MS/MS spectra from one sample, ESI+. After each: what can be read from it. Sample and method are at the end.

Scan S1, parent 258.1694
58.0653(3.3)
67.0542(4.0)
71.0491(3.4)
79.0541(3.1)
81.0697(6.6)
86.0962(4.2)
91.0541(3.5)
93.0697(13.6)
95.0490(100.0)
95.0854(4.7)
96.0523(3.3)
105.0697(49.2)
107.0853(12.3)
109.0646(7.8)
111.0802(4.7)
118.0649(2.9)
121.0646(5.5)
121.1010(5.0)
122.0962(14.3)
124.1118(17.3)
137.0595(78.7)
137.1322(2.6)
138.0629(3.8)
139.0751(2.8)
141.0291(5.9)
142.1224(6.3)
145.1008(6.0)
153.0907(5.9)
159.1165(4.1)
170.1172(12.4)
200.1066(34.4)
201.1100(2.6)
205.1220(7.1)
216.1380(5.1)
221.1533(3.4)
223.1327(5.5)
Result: Fragment formulas: 170.1172 C9H16NO2+, 137.0595 C8H9O2+, 107.0853 C8H11+, 105.0697 C8H9+, 95.0490 C6H7O+, 93.0697 C7H9+. Ion C13H24NO4+, likely [M+NH4]+ of C13H20O4; structure open. (p = 0.92). Retention 3.6 min.

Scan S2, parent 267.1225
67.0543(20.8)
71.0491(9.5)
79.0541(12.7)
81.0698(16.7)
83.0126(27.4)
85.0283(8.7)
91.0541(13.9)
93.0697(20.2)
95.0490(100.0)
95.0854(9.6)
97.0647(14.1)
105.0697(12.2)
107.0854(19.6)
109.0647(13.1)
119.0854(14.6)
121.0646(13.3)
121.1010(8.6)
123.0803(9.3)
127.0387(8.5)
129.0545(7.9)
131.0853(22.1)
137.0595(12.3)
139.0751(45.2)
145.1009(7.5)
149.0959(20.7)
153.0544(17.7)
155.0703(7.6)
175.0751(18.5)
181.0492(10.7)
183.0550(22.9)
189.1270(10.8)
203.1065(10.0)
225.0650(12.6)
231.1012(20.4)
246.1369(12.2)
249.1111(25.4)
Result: Fragment formulas: 249.1111 C14H17O4+, 139.0751 C8H11O2+, 131.0853 C10H11+, 95.0490 C6H7O+, 83.0126 C4H3O2+, 67.0543 C5H7+. The ion is C14H19O5+. (p = 1.00). Retention 3.7 min.

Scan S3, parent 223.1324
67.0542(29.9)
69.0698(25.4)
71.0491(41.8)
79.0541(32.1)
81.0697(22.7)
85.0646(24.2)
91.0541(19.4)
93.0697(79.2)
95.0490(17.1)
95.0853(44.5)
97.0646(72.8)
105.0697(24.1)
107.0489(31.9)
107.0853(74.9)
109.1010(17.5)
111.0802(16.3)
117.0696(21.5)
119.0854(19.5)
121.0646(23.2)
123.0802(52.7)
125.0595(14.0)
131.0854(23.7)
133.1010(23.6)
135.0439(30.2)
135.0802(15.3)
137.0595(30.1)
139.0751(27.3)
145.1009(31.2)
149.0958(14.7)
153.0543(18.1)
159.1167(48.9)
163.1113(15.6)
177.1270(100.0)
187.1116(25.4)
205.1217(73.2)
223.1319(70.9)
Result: Main product ions: 205.1217 C13H17O2+, 177.1270 C12H17O+, 107.0853 C8H11+, 93.0697 C7H9+. The ion is C13H19O3+. (p = 1.00). Retention 3.6 min.

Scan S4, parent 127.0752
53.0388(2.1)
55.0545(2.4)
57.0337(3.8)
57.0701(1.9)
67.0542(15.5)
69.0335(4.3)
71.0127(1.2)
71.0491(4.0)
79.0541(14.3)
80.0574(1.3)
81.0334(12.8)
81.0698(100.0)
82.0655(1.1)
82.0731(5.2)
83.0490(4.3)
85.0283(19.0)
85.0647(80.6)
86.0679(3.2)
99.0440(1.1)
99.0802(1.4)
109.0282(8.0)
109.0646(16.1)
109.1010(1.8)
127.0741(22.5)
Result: Peaks explained: 109.0646 C7H9O+, 85.0647 C5H9O+, 85.0283 C4H5O2+, 81.0698 C6H9+, 79.0541 C6H7+, 67.0542 C5H7+. The ion is C7H11O2+. (p = 1.00). Retention 3.7 min.

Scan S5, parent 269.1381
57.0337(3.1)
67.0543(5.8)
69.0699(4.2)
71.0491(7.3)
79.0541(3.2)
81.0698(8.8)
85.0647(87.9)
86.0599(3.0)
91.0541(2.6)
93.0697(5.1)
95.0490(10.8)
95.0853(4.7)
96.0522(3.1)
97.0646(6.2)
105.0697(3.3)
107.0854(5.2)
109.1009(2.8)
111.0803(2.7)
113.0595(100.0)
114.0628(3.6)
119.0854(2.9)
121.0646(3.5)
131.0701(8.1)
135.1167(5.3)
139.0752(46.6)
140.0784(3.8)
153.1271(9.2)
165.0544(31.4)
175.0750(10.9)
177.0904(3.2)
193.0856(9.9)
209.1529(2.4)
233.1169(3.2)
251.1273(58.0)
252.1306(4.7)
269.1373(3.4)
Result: Fragments: 251.1273 C14H19O4+, 139.0752 C8H11O2+, 113.0595 C6H9O2+, 85.0647 C5H9O+. The ion is C14H21O5+. (p = 0.99). Retention 3.7 min.

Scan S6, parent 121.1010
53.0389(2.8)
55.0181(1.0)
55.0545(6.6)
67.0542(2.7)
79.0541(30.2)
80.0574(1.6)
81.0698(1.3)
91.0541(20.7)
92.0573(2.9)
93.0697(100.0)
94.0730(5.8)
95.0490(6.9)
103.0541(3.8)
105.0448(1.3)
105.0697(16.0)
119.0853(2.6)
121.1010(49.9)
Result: Peaks explained: 93.0697 C7H9+, 91.0541 C7H7+, 79.0541 C6H7+. The ion is C9H13+. (p = 1.00). Retention 3.7 min.

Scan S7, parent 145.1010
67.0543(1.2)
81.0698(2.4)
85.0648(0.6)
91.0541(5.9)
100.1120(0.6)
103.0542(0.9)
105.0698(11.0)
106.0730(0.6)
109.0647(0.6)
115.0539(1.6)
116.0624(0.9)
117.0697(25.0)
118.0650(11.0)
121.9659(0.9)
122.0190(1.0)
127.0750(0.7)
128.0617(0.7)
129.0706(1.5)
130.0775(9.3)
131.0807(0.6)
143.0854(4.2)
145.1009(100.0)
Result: Fragment formulas: 117.0697 C9H9+, 105.0698 C8H9+. The ion is C11H13+. (p = 1.00). Retention 3.7 min.

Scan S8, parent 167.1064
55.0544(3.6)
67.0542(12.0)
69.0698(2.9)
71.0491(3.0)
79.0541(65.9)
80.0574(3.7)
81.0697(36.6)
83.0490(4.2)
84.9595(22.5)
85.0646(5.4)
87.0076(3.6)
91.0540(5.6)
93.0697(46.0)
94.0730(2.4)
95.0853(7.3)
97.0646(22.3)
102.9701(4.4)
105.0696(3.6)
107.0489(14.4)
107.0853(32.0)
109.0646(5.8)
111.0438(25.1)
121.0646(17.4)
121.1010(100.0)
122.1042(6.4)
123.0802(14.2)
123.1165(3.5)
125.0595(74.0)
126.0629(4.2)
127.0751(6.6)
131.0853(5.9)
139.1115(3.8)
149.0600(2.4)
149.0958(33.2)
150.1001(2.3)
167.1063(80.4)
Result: Peaks explained: 125.0595 C7H9O2+, 93.0697 C7H9+, 81.0697 C6H9+, 79.0541 C6H7+. The ion is C10H15O2+. (p = 1.00). Retention 3.6 min.

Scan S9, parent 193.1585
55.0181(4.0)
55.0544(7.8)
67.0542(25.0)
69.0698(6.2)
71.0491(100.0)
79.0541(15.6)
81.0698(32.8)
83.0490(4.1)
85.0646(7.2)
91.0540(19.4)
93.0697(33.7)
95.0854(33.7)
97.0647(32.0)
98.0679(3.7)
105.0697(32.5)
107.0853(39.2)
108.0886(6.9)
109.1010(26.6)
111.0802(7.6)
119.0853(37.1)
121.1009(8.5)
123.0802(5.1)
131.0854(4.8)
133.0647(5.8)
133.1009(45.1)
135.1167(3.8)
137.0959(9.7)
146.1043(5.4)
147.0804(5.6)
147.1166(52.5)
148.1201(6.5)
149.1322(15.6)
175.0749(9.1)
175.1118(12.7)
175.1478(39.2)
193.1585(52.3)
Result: Fragment formulas: 147.1166 C11H15+, 71.0491 C4H7O+. The ion is C13H21O+. (p = 1.00). Retention 3.6 min.

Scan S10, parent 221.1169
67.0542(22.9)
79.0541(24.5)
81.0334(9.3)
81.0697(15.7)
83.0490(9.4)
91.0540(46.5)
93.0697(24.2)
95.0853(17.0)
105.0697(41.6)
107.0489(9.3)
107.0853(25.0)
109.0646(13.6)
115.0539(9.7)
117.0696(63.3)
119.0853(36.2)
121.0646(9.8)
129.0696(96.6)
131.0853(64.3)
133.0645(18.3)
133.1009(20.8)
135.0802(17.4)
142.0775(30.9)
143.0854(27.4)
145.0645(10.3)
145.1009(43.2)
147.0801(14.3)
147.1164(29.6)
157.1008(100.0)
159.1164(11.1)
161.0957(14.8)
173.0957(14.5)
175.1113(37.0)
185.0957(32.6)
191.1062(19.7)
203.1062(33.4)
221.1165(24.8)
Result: Fragments: 157.1008 C12H13+, 131.0853 C10H11+, 129.0696 C10H9+. The ion is C13H17O3+. Possibly formed in the source. (p = 1.00). Retention 3.6 min.

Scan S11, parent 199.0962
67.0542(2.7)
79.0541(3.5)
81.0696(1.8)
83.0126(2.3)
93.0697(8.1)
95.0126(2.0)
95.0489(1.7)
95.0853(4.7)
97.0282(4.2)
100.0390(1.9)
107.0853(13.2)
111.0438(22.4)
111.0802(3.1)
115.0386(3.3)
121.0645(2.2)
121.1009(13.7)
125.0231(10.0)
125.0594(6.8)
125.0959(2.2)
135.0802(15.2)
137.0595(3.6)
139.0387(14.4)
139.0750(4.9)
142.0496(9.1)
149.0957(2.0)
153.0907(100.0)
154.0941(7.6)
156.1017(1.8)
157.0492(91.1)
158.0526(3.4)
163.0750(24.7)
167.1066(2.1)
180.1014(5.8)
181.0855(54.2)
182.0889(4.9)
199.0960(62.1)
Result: Assigned ions: 181.0855 C10H13O3+, 163.0750 C10H11O2+, 157.0492 C7H9O4+, 153.0907 C9H13O2+. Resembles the [M+H]+ spectrum of Frequentin (CCCC=CC=CC1CC(O)C(O)C(=O)C1C=O, m/z 253.1434); the precursor differs by -C4H6. That gives C10H14O4 ([M+H]+). The formula is firmer than the structure. Retention 3.6 min.

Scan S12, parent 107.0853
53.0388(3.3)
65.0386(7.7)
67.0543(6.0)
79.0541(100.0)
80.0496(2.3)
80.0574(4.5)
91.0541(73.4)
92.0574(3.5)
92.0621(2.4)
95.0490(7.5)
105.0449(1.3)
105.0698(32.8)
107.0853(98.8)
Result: Assigned ions: 91.0541 C7H7+, 79.0541 C6H7+, 65.0386 C5H5+. The ion is C8H11+. (p = 1.00). Retention 3.7 min.

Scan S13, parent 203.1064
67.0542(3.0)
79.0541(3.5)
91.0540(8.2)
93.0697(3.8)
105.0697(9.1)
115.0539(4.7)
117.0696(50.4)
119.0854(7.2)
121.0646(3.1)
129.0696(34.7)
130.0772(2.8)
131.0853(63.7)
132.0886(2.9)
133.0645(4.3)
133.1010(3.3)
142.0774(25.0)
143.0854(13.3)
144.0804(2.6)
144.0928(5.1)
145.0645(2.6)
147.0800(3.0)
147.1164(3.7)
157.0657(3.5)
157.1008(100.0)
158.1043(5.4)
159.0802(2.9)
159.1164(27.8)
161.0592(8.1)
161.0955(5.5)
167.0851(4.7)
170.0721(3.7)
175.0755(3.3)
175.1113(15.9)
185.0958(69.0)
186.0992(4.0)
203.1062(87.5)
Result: Peaks explained: 185.0958 C13H13O+, 157.1008 C12H13+, 131.0853 C10H11+. The ion is C13H15O2+. Possibly formed in the source. (p = 1.00). Retention 3.6 min.

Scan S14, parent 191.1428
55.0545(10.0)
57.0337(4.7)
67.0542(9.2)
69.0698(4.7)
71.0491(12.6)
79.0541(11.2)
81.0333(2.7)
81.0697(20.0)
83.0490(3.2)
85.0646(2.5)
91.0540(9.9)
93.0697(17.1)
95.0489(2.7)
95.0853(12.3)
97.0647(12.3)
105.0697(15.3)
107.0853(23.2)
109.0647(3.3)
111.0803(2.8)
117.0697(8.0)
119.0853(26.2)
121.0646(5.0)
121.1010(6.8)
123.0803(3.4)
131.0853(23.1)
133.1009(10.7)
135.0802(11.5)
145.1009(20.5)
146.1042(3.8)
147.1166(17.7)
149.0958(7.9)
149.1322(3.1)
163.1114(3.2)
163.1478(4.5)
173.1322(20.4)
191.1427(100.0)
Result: Assigned ions: 119.0853 C9H11+, 107.0853 C8H11+. Level 3: related to the [M+H-2H2O]+ ion of Dihydrojasmonic Acid, CCCCCC1C(=O)CCC1CC(=O)O, with +CH2 (+14.0157 Da). That gives C13H19O+. Reads as one more CH2 (methylated form or homolog). Treat the relationship as a lead only. Retention 3.7 min.

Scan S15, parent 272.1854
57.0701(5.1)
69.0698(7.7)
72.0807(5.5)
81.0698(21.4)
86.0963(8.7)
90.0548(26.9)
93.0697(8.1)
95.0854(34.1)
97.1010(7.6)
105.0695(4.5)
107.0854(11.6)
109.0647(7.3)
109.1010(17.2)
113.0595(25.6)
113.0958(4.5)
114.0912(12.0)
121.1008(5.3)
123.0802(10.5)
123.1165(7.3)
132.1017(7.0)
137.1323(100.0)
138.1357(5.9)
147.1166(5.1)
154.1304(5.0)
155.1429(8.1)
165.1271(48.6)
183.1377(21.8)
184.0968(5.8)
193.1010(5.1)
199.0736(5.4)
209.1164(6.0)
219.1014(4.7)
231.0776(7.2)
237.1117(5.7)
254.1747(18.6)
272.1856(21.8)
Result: The ion is C14H26NO4+. (p = 0.99). Retention 3.7 min.

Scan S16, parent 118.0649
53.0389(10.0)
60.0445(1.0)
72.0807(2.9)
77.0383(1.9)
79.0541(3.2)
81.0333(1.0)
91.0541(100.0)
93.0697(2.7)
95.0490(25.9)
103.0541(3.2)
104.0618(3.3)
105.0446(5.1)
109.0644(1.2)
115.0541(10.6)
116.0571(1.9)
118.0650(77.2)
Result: Fragment formulas: 91.0541 C7H7+, 53.0389 C4H5+. The ion is C8H8N+. (p = 1.00). Retention 3.7 min.

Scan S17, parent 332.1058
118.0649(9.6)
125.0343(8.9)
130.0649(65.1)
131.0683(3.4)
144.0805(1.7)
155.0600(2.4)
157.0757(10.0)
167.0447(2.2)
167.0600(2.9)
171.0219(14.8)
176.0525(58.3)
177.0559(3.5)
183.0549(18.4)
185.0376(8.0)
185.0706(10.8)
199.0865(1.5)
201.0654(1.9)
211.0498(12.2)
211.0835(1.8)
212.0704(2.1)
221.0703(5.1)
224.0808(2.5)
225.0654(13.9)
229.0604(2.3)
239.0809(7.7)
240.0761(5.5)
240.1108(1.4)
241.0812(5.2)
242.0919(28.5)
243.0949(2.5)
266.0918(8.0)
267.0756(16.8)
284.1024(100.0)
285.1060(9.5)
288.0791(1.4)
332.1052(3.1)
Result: Fragment formulas: 284.1024 C15H14N3O3+, 130.0649 C9H8N+. Ion C16H18N3O3S+, likely [M+H]+ of C16H17N3O3S; structure open. (p = 0.98). Retention 3.6 min.
Chance of each structure for C16H17N3O3S [M+H]+: CSC1(Cc2c[nH]c3ccccc23)NC(=O)C(C(C)=O)NC1=O (in silico) (0.11) | CSC1(CO)C(=O)NC(=Cc2c[nH]c3ccccc23)C(=O)N1C (0.05) | none of these (0.84)

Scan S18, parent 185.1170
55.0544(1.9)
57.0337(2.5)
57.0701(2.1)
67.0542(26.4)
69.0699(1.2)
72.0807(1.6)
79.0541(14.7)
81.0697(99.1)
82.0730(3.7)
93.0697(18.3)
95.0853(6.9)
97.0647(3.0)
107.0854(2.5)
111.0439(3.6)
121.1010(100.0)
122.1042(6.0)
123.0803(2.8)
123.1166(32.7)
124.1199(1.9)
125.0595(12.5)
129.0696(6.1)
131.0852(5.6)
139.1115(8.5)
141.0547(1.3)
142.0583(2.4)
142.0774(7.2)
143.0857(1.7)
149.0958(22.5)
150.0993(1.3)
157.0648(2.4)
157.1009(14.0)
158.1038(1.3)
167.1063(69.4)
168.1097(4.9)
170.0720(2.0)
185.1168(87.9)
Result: Main product ions: 167.1063 C10H15O2+, 81.0697 C6H9+. Ion C10H17O3+, likely [M+H]+ of C10H16O3; structure open. (p = 0.94). Retention 3.6 min.

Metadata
Organism: Alternaria
Acquired on: Q Exactive
Preparation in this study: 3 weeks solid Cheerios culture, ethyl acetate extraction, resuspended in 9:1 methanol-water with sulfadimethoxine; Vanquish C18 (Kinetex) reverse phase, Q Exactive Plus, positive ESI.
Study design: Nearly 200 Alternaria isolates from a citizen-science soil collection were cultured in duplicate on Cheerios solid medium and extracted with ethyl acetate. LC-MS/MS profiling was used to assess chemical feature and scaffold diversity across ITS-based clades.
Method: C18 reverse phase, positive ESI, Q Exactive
Material: fungal culture extract
Extract: ethyl acetate
Time: 3 weeks
Dataset: Chemical and Genetic Fungal Diversity
Accession: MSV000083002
